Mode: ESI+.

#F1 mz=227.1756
> 83.0857 0.04 C6H11+
> 100.1121 1.00 C6H14N+
> 209.1650 0.31 C12H21N2O+ (H2O lost)
> 227.1756 0.43 C12H23N2O2+ (precursor)
ID: The ion is C12H23N2O2+. Estimated probability 1.00. Retention time: 175 s.

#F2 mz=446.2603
> 81.0338 0.18 C5H5O+
> 83.0494 0.23 C5H7O+
> 84.0810 0.23
> 87.0442 0.59 C4H7O2+
> 89.0598 0.73 C4H9O2+
> 95.0492 0.22 C6H7O+
> 99.0442 0.33 C5H7O2+
> 111.0442 1.00 C6H7O2+
> 113.0598 0.25 C6H9O2+
> 133.0860 0.42 C6H13O3+
> 144.0806 0.18
> 155.0704 0.65 C8H11O3+
> 199.0965 0.43 C10H15O4+
> 429.2332 0.57 C18H37O11+ (NH3 lost)
ID: The ion is C18H40NO11+. Estimated probability 0.99. Retention time: 178 s.

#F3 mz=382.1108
> 84.0446 0.12 C4H6NO+
> 84.0810 0.10 C5H10N+
> 86.0967 0.09 C5H12N+
> 98.0602 0.29 C5H8NO+
> 112.0394 0.23 C5H6NO2+
> 122.0094 0.47
> 129.1024 0.07 C6H13N2O+
> 144.0657 1.00 C6H10NO3+
> 191.0487 0.60 C6H11N2O3S+
> 222.0256 0.29 C7H12NO3S2+
> 239.0522 0.32 C7H15N2O3S2+
> 257.0590 0.09 C10H13N2O4S+
> 364.1463 0.06
> 382.1150 0.07
ID: Likely formula C13H23N3O6S2 ([M+H]+, ion C13H24N3O6S2+). Likely class: Carboxylic acids and derivatives. Estimated probability 0.95. Retention time: 178 s.

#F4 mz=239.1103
> 79.0544 0.04
> 89.0598 0.02
> 91.0543 0.21 C7H7+
> 103.0542 0.10 C8H7+
> 105.0699 0.08 C8H9+
> 117.0700 0.02
> 121.0649 0.37 C8H9O+
> 129.0700 0.09 C10H9+
> 131.0493 0.07 C9H7O+
> 131.0856 1.00 C10H11+
> 133.0649 0.04
> 159.0806 0.22 C11H11O+ (C2H8OS lost)
> 177.0911 0.16 C11H13O2+ (C2H6S lost)
> 239.1100 0.17 C13H19O2S+ (precursor)
ID: The ion is C13H19O2S+. Estimated probability 0.90. Retention time: 180 s.

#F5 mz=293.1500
> 84.0810 0.06 C5H10N+
> 86.0966 0.05 C5H12N+
> 129.1024 0.04 C6H13N2O+
> 130.0863 0.18 C6H12NO2+
> 136.0757 0.08 C8H10NO+
> 176.0707 0.06 C10H10NO2+
> 201.1036 0.03
> 206.1047 0.05 C11H14N2O2+•
> 219.0768 0.07 C11H11N2O3+ (C4H10O lost)
> 233.1306 0.03
> 261.1232 0.15 C14H17N2O3+ (CH4O lost)
> 275.1049 0.03
> 275.1389 0.15 C15H19N2O3+ (H2O lost)
> 293.1501 1.00 C15H21N2O4+ (precursor)
ID: Likely formula C15H20N2O4 ([M+H]+, ion C15H21N2O4+). Estimated probability 0.72. Retention time: 185 s.

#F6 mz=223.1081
> 88.0394 0.20
> 89.0598 0.03
> 94.0652 0.36 C6H8N+
> 102.0550 0.27
> 113.0233 0.54
> 118.0651 0.27 C8H8N+
> 120.0444 0.17 C7H6NO+
> 136.0758 1.00 C8H10NO+ (C3H5NO2 lost)
> 146.0601 0.55 C9H8NO+ (C2H7NO2 lost)
> 163.0865 0.06 C9H11N2O+ (C2H4O2 lost)
> 164.0706 0.15 C9H10NO2+ (C2H5NO lost)
> 174.0550 0.44 C10H8NO2+ (CH7NO lost)
> 206.0813 0.29 C11H12NO3+ (NH3 lost)
> 223.1117 0.06
ID: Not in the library, but it fragments like Formylkynurenine (NC(CC(=O)c1ccccc1NC=O)C(=O)O) offset by -13.9793 = +H2 -O. So [M+H]+ of C11H14N2O3. Treat the relationship as a lead only. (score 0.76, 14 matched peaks). Retention time: 186 s.

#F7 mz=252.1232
> 105.0698 0.02
> 119.0730 0.10
> 120.0808 0.05 C8H10N+
> 129.0698 0.02
> 135.0804 0.06 C9H11O+
> 146.0964 0.65 C10H12N+
> 192.1019 0.28 C11H14NO2+ (C2H4O2 lost)
> 206.1176 1.00 C12H16NO2+ (CH2O2 lost)
> 252.1228 0.11 C13H18NO4+ (precursor)
ID: Likely formula C13H17NO4 ([M+H]+, ion C13H18NO4+). Estimated probability 1.00. Retention time: 187 s.
Structure candidates for C13H17NO4 [M+H]+, most likely first: 10% COC(=O)C(C)NC(Cc1ccccc1)C(=O)O (in silico) | 8% 1-methyl hydrogen 3-phenyl-2(s),2'(s)-iminodipropionate, COC(=O)C(Cc1ccccc1)NC(C)C(=O)O | 4% CC(CC(=O)O)NC(Cc1ccccc1)C(=O)O (in silico) | 78% none of these

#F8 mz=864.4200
> 116.0708 0.14 C5H10NO2+
> 126.0551 0.07 C6H8NO2+
> 138.0551 0.21 C7H8NO2+
> 142.0864 0.61 C7H12NO2+
> 144.0655 0.19 C6H10NO3+
> 187.1079 1.00 C8H15N2O3+
> 253.1183 0.14 C12H17N2O4+
> 330.1662 0.29
> 361.2083 0.08 C15H29N4O6+
> 401.2035 0.09
> 473.2249 0.08
> 544.2612 0.25
> 647.3262 0.11
> 729.3322 0.07
ID: Likely formula C36H61N7O17 ([M+H]+, ion C36H62N7O17+). Estimated probability 0.90. Retention time: 191 s.

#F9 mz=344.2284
> 87.0442 0.03
> 89.0598 1.00 C4H9O2+ (piece *CCOCCO)
> 133.0859 0.71 C6H13O3+ (piece *CCOCCOCCO)
> 177.1122 0.18 C8H17O4+ (piece *CCOCCOCCOCCO)
> 221.1384 0.03
> 239.1489 0.04
> 283.1748 0.04
> 327.2012 0.34 C14H31O8+ (NH3 lost)
ID: C14H30O8, seen as [M+NH4]+; assigned to heptaethylene glycol, OCCOCCOCCOCCOCCOCCOCCO. Estimated probability 0.96. Retention time: 195 s.
Structure candidates for C14H30O8 [M+NH4]+, most likely first: 96% heptaethylene glycol, OCCOCCOCCOCCOCCOCCOCCO | 4% none of these

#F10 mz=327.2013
> 84.0810 0.08
> 86.0966 0.04
> 87.0442 0.03
> 89.0598 1.00 C4H9O2+ (piece *CCOCCO)
> 91.0544 0.02
> 107.0705 0.02
> 129.1024 0.02
> 130.0863 0.05
> 133.0860 0.60 C6H13O3+ (piece *CCOCCOCCO)
> 177.1124 0.12 C8H17O4+ (piece *CCOCCOCCOCCO)
> 310.1288 0.02
> 327.1980 0.16 C14H31O8+ (precursor)
ID: C14H30O8, seen as [M+H]+; assigned to heptaethylene glycol, OCCOCCOCCOCCOCCOCCOCCO. Estimated probability 0.96. Retention time: 198 s.
Structure candidates for C14H30O8 [M+H]+, most likely first: 96% heptaethylene glycol, OCCOCCOCCOCCOCCOCCOCCO | 4% none of these

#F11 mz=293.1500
> 84.0810 0.08 C5H10N+
> 86.0966 0.05 C5H12N+
> 91.0543 0.04 C7H7+
> 119.0493 0.04 C8H7O+
> 130.0864 1.00 C6H12NO2+
> 136.0759 0.35 C8H10NO+
> 147.0441 0.04 C9H7O2+
> 158.0605 0.05
> 161.1074 0.04
> 233.1304 0.04
> 261.1238 0.08
> 275.1391 0.15
> 276.1233 0.04 C15H18NO4+ (NH3 lost)
> 293.1510 0.86 C15H21N2O4+ (precursor)
ID: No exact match. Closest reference: tyrosyl-proline, NC(Cc1ccc(O)cc1)C(=O)N1CCCC1C(=O)O ([M+H]+ 279.1339), shifted by +14.0157 (+CH2). So [M+H]+ of C15H20N2O4. Treat the relationship as a lead only. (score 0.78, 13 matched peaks). Retention time: 198 s.

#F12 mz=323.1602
> 84.0445 0.06 C4H6NO+
> 84.0810 0.27 C5H10N+
> 86.0966 0.17 C5H12N+
> 120.0809 0.05 C8H10N+
> 126.0916 0.09 C7H12NO+
> 129.1021 0.09 C6H13N2O+
> 144.1021 0.06 C7H14NO2+
> 163.0392 0.14 C9H7O3+
> 217.0978 0.05 C12H13N2O2+
> 273.1229 0.07 C15H17N2O3+ (CH6O2 lost)
> 291.1341 0.14 C15H19N2O4+ (CH4O lost)
> 305.1118 0.10
> 305.1490 0.16 C16H21N2O4+ (H2O lost)
> 323.1610 1.00 C16H23N2O5+ (precursor)
ID: Likely formula C16H22N2O5 ([M+H]+, ion C16H23N2O5+). Estimated probability 0.81. Retention time: 200 s.

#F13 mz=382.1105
> 84.0445 0.30 C4H6NO+
> 90.0550 0.04 C3H8NO2+
> 92.0165 0.10 C2H6NOS+
> 112.0393 0.33 C5H6NO2+
> 122.0093 0.73
> 144.0656 1.00 C6H10NO3+
> 145.0607 0.06 C5H9N2O3+
> 169.0971 0.05 C8H13N2O2+
> 191.0486 0.91 C6H11N2O3S+
> 222.0255 0.38 C7H12NO3S2+
> 239.0520 0.48 C7H15N2O3S2+
> 257.0591 0.04 C10H13N2O4S+
> 293.0622 0.24 C10H17N2O4S2+ (C3H7NO2 lost)
> 382.1114 0.03 C13H24N3O6S2+ (precursor)
ID: Likely formula C13H23N3O6S2 ([M+H]+, ion C13H24N3O6S2+). Estimated probability 0.97. Retention time: 201 s.

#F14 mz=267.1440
> 84.0809 0.02
> 87.0442 0.04 C4H7O2+
> 89.0599 0.34 C4H9O2+
> 117.0548 1.00 C5H9O3+
> 133.0861 0.17 C6H13O3+
> 140.0425 0.04
> 161.0810 0.03
> 177.1127 0.03
> 195.0589 0.03
> 200.0637 0.03
> 205.1701 0.02
> 223.0903 0.11
> 249.1286 0.03
> 249.1599 0.03
ID: Likely formula C11H22O7 ([M+H]+, ion C11H23O7+). Likely class: Carboxylic acids and derivatives. Estimated probability 0.97. Retention time: 203 s.
Structure candidates for C11H22O7 [M+H]+, most likely first: 22% COC(=O)COCCOCCOCCOCCO | 78% none of these

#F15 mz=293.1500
> 84.0810 0.07 C5H10N+
> 86.0967 0.05 C5H12N+
> 120.0810 0.04 C8H10N+
> 129.1023 0.02 C6H13N2O+
> 146.0814 0.04 C6H12NO3+
> 201.1039 0.03
> 233.1294 0.07 C13H17N2O2+ (C2H4O2 lost)
> 243.1132 0.03 C14H15N2O2+ (CH6O2 lost)
> 247.1466 0.04
> 248.1281 0.03 C14H18NO3+ (CH3NO lost)
> 261.1237 0.16 C14H17N2O3+ (CH4O lost)
> 275.1394 0.30 C15H19N2O3+ (H2O lost)
> 276.1229 0.04 C15H18NO4+ (NH3 lost)
> 293.1506 1.00 C15H21N2O4+ (precursor)
ID: The ion is C15H21N2O4+. Estimated probability 1.00. Retention time: 206 s.

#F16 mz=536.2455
> 84.0446 0.16 C4H6NO+
> 96.0444 0.05 C5H6NO+
> 98.0601 0.05 C5H8NO+
> 116.0707 0.38 C5H10NO2+
> 126.0550 0.17 C6H8NO2+
> 138.0551 0.80 C7H8NO2+
> 144.0656 0.47 C6H10NO3+
> 158.0813 0.08 C7H12NO3+
> 168.0657 0.20 C8H10NO3+
> 176.0919 1.00 C7H14NO4+
> 186.0762 0.15 C8H12NO4+
> 301.1393 0.22 C13H21N2O6+
> 319.1501 0.07 C13H23N2O7+
> 329.1343 0.12 C14H21N2O7+
ID: Likely formula C22H37N3O12 ([M+H]+, ion C22H38N3O12+). Estimated probability 0.96. Retention time: 210 s.
Structure candidates for C22H37N3O12 [M+H]+, most likely first: 15% COC(=O)CCC(NC(=O)C(C)NC(=O)C(C)OC1C(O)C(CO)OC(OC)C1NC(C)=O)C(=O)OC (in silico) | 85% none of these

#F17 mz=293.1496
> 84.0810 0.09 C5H10N+
> 86.0602 0.03 C4H8NO+
> 86.0966 0.05 C5H12N+
> 99.0442 0.03 C5H7O2+
> 120.0809 0.14 C8H10N+
> 134.0801 0.09
> 142.0865 0.07 C7H12NO2+
> 146.0814 0.33 C6H12NO3+
> 152.0708 0.05 C8H10NO2+
> 233.1302 0.05
> 234.1138 0.03
> 261.1237 0.07 C14H17N2O3+ (CH4O lost)
> 275.1389 0.16 C15H19N2O3+ (H2O lost)
> 293.1503 1.00 C15H21N2O4+ (precursor)
ID: The ion is C15H21N2O4+. Estimated probability 0.99. Retention time: 212 s.

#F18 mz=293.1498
> 84.0810 0.06 C5H10N+
> 86.0966 0.08 C5H12N+
> 120.0810 0.05 C8H10N+
> 129.1024 0.03 C6H13N2O+
> 138.0914 0.04 C8H12NO+
> 216.1028 0.04 C13H14NO2+ (C2H7NO2 lost)
> 233.1298 0.05
> 243.1133 0.06 C14H15N2O2+ (CH6O2 lost)
> 247.1467 0.04
> 248.1284 0.09 C14H18NO3+ (CH3NO lost)
> 261.1240 0.12 C14H17N2O3+ (CH4O lost)
> 275.1394 0.23 C15H19N2O3+ (H2O lost)
> 276.1236 0.04 C15H18NO4+ (NH3 lost)
> 293.1509 1.00 C15H21N2O4+ (precursor)
ID: The ion is C15H21N2O4+. Estimated probability 0.99. Retention time: 218 s.

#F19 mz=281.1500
> 84.0809 0.11 C5H10N+
> 86.0967 0.12 C5H12N+
> 87.0442 0.23 C4H7O2+
> 89.0598 0.23
> 113.0598 0.11 C6H9O2+
> 127.0755 0.31 C7H11O2+
> 133.0859 0.25
> 143.0703 0.12 C7H11O3+
> 146.0602 0.17 C9H8NO+
> 221.1306 0.10
> 249.1236 0.32 C13H17N2O3+ (CH4O lost)
> 263.1452 0.21
> 263.1764 0.09
> 281.1510 1.00 C14H21N2O4+ (precursor)
ID: The ion is C14H21N2O4+. Estimated probability 0.91. Retention time: 221 s.

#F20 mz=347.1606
> 84.0446 0.07 C4H6NO+
> 84.0810 0.16 C5H10N+
> 86.0966 0.20 C5H12N+
> 110.0715 0.06
> 116.0707 0.04 C5H10NO2+
> 120.0809 0.10 C8H10N+
> 129.1024 0.10 C6H13N2O+
> 130.0865 0.05 C6H12NO2+
> 136.0760 0.10 C8H10NO+
> 241.0983 0.09 C14H13N2O2+
> 273.1233 0.13 C15H17N2O3+ (C3H6O2 lost)
> 315.1335 0.49 C17H19N2O4+ (CH4O lost)
> 329.1499 0.05 C18H21N2O4+ (H2O lost)
> 347.1618 1.00 C18H23N2O5+ (precursor)
ID: Tentative composition C18H23N2O5+. Estimated probability 0.82. Retention time: 228 s.

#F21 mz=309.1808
> 84.0810 0.10 C5H10N+
> 86.0966 0.13 C5H12N+
> 120.0809 0.09 C8H10N+
> 129.1024 0.05 C6H13N2O+
> 221.1292 0.16 C12H17N2O2+ (C4H8O2 lost)
> 249.1593 0.07 C14H21N2O2+ (C2H4O2 lost)
> 263.1385 0.06 C14H19N2O3+ (C2H6O lost)
> 277.1194 0.09
> 277.1552 0.07 C15H21N2O3+ (CH4O lost)
> 291.1337 0.10
> 291.1704 0.19 C16H23N2O3+ (H2O lost)
> 292.1170 0.05
> 294.1572 0.09 C15H22N2O4+•
> 309.1821 1.00 C16H25N2O4+ (precursor)
ID: Tentative composition C16H25N2O4+. Another ion of the same compound would help confirm this. Estimated probability 0.68. Retention time: 235 s.

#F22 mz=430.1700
> 84.0445 0.37
> 84.0809 0.51
> 86.0966 1.00
> 89.0597 0.30 C4H9O2+
> 129.1022 0.44
> 289.1069 0.29 C16H17O5+
> 317.1016 0.40 C17H17O6+
> 331.1170 0.30 C18H19O6+ (CH9NO4 lost)
> 335.1122 0.32 C17H19O7+ (C2H9NO3 lost)
> 349.1282 0.54 C18H21O7+ (CH7NO3 lost)
> 367.1392 0.35 C18H23O8+ (CH5NO2 lost)
> 377.1216 0.54
> 395.1329 0.70 C19H23O9+ (H2O + NH3 lost)
> 413.1418 0.34
ID: The ion is C19H28NO10+. Estimated probability 1.00. Retention time: 253 s.

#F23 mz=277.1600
> 84.0809 0.38 C5H10N+
> 86.0965 0.81 C5H12N+
> 104.0529 0.26 C4H10NS+
> 116.0707 0.03
> 120.0808 0.07 C8H10N+
> 147.0475 0.25 C6H11O2S+
> 148.0755 0.04 C9H10NO+
> 164.0741 1.00 C6H14NO2S+
> 169.1336 0.09 C9H17N2O+
> 180.1020 0.13 C10H14NO2+ (C2H11NOS lost)
> 217.1375 0.05 C10H21N2OS+ (C2H4O2 lost)
> 229.1549 0.03
> 231.1500 0.12
> 245.1297 0.03
ID: Likely formula C12H24N2O3S ([M+H]+, ion C12H25N2O3S+). Estimated probability 0.97. Retention time: 254 s.
Structure candidates for C12H24N2O3S [M+H]+, most likely first: 12% COC(=O)C(CCSC)NC(=O)C(N)CC(C)C (in silico) | 88% none of these

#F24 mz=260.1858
> 99.0441 1.00 C5H7O2+
> 146.0965 0.02
> 201.1121 0.09 C10H17O4+ (C3H9N lost)
> 214.1593 0.03
> 216.1749 0.02
> 260.1865 0.22 C13H26NO4+ (precursor)
ID: The ion is C13H26NO4+. Estimated probability 1.00. Retention time: 259 s.
Structure candidates for C13H26NO4 [M]+, most likely first: 9% [4-carboxy-3-(3-methylbutanoyloxy)butyl]-trimethylazanium, CC(C)CC(=O)OC(CC[N+](C)(C)C)CC(=O)O | 5% (4-carboxy-3-pentanoyloxybutyl)-trimethylazanium, CCCCC(=O)OC(CC[N+](C)(C)C)CC(=O)O | 86% none of these

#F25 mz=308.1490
> 84.0809 0.07 C5H10N+
> 86.0966 0.12 C5H12N+
> 95.0855 0.04 C7H11+
> 115.0754 0.05 C6H11O2+
> 202.0870 0.04 C12H12NO2+
> 216.1014 0.04 C13H14NO2+ (C3H8O3 lost)
> 230.1176 0.25 C14H16NO2+ (C2H6O3 lost)
> 248.1278 0.05 C14H18NO3+ (C2H4O2 lost)
> 258.1111 0.05
> 262.1441 0.07 C15H20NO3+ (CH2O2 lost)
> 276.0876 0.05
> 276.1219 0.37
> 290.1388 0.74 C16H20NO4+ (H2O lost)
> 308.1492 1.00 C16H22NO5+ (precursor)
ID: Likely formula C16H21NO5 ([M+H]+, ion C16H22NO5+). Estimated probability 0.93. Retention time: 265 s.

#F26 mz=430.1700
> 84.0810 0.13
> 86.0966 0.26
> 89.0599 0.16 C4H9O2+
> 103.0391 0.44 C4H7O3+
> 110.0715 0.08
> 117.0547 1.00 C5H9O3+
> 127.0755 0.29 C7H11O2+
> 129.1023 0.11
> 133.0861 0.13 C6H13O3+
> 161.0810 0.10 C7H13O4+
> 335.1123 0.10 C17H19O7+ (C2H9NO3 lost)
> 349.1285 0.13 C18H21O7+ (CH7NO3 lost)
> 377.1227 0.12 C19H21O8+ (2 H2O + NH3 lost)
> 395.1315 0.20
ID: The ion is C19H28NO10+. Estimated probability 0.98. Retention time: 265 s.

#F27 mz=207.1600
> 81.0701 0.06 C6H9+
> 89.0597 0.06 C4H9O2+
> 99.0806 0.09 C6H11O+
> 105.0698 0.07 C8H9+
> 117.0910 0.86 C6H13O2+ (C4H10O2 lost)
> 119.0855 0.12 C9H11+ (CH12O4 lost)
> 131.1067 1.00 C7H15O2+ (C3H8O2 lost)
> 133.1011 0.06
> 147.0804 0.13
> 149.0234 0.20
> 161.0957 0.06
> 175.0876 0.10
> 189.0545 0.17
> 190.0864 0.10
ID: Likely formula C10H22O4 ([M+H]+, ion C10H23O4+). Likely class: Organooxygen compounds. Estimated probability 0.95. Retention time: 268 s.

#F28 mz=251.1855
> 88.0218 0.04
> 89.0598 0.05 C4H9O2+
> 99.0804 0.06 C6H11O+
> 116.0529 0.09
> 117.0911 1.00 C6H13O2+
> 133.0860 0.08 C6H13O3+
> 135.1016 0.05 C6H15O3+
> 145.0861 0.11
> 147.0807 0.04
> 175.1329 0.14 C9H19O3+ (C3H8O2 lost)
> 189.1273 0.07
> 219.1162 0.04
> 233.0925 0.05
> 234.0614 0.08
ID: Likely formula C12H26O5 ([M+H]+, ion C12H27O5+). Estimated probability 0.94. Retention time: 268 s.

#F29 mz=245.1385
> 83.0493 0.22 C5H7O+
> 85.0286 0.04 C4H5O2+
> 95.0856 0.06 C7H11+
> 101.0598 0.42 C5H9O2+
> 111.0441 1.00 C6H7O2+
> 123.0805 0.04
> 129.0547 0.38 C6H9O3+
> 141.0910 0.04
> 147.0652 0.09 C6H11O4+ (C6H10O lost)
> 169.0861 0.18 C9H13O3+ (C3H8O2 lost)
> 187.0966 0.24 C9H15O4+ (C3H6O lost)
> 227.1282 0.03
> 245.1385 0.62 C12H21O5+ (precursor)
ID: The ion is C12H21O5+. Estimated probability 0.99. Retention time: 270 s.

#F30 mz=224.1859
> 99.0805 0.03
> 117.0910 0.17 C6H13O2+
> 131.1068 1.00 C7H15O2+ (C3H11NO2 lost)
> 175.1329 0.03
> 189.1486 0.06 C10H21O3+ (H2O + NH3 lost)
> 207.1593 0.35 C10H23O4+ (NH3 lost)
ID: Likely formula C10H22O4 ([M+NH4]+, ion C10H26NO4+). Estimated probability 0.99. Retention time: 271 s.
Structure candidates for C10H22O4 [M+NH4]+, most likely first: 8% COCC(C)OCC(C)OCC(C)O | 7% 3-[3-(3-methoxypropoxy)propoxy]propan-1-ol, COCCCOCCCOCCCO | 7% 1-[1-(2-methoxypropoxy)propan-2-yloxy]propan-2-ol, COC(C)COCC(C)OCC(C)O | 3% 1-[2-(2-methoxypropoxy)propoxy]propan-2-ol, COC(C)COC(C)COCC(C)O | 75% none of these

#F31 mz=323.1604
> 84.0446 0.20
> 86.0965 0.04
> 120.0809 1.00 C8H10N+
> 121.0648 0.08 C8H9O+
> 131.0492 0.04 C9H7O+
> 144.0656 0.09 C6H10NO3+
> 147.0919 0.05
> 163.0755 0.06 C10H11O2+
> 180.1021 0.58 C10H14NO2+
> 186.0914 0.04
> 246.1127 0.06
> 291.1367 0.07
> 306.1338 0.08
> 323.1588 0.09 C16H23N2O5+ (precursor)
ID: Level 3: related to the [M+H]+ ion of 3-hydroxypentanoyl phenylalanine, CCC(O)CC(=O)NC(Cc1ccccc1)C(=O)O, with +C2H3NO (+57.0215 Da). So [M+H]+ of C16H22N2O5. Treat the relationship as a lead only. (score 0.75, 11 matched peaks). Retention time: 273 s.

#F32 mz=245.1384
> 83.0493 0.21 C5H7O+
> 85.0285 0.04
> 95.0855 0.06 C7H11+
> 101.0597 0.45 C5H9O2+
> 111.0441 1.00 C6H7O2+
> 123.0804 0.04
> 129.0546 0.41 C6H9O3+
> 141.0909 0.04 C8H13O2+
> 144.0808 0.03
> 147.0652 0.10 C6H11O4+ (C6H10O lost)
> 169.0860 0.19 C9H13O3+ (C3H8O2 lost)
> 187.0965 0.28 C9H15O4+ (C3H6O lost)
> 227.1279 0.04
> 245.1384 0.65 C12H21O5+ (precursor)
ID: The ion is C12H21O5+. Estimated probability 0.99. Retention time: 278 s.

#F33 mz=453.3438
> 83.0857 0.03 C6H11+
> 100.1121 0.28 C6H14N+
> 111.0440 0.02 C6H7O2+
> 128.0706 0.03 C6H10NO2+
> 139.0866 0.03 C7H11N2O+
> 182.1540 0.09 C11H20NO+
> 209.1650 0.29 C12H21N2O+
> 210.1489 0.26 C12H20NO2+
> 226.1915 0.11 C12H24N3O+
> 228.1595 0.02 C12H22NO3+
> 326.2801 0.05 C18H36N3O2+
> 336.2280 0.10 C18H30N3O3+
> 435.3332 0.34 C24H43N4O3+ (H2O lost)
> 453.3438 1.00 C24H45N4O4+ (precursor)
ID: The ion is C24H45N4O4+. Estimated probability 1.00. Retention time: 279 s.

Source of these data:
Source given for the study: environmental samples
Instrument: Q Exactive
This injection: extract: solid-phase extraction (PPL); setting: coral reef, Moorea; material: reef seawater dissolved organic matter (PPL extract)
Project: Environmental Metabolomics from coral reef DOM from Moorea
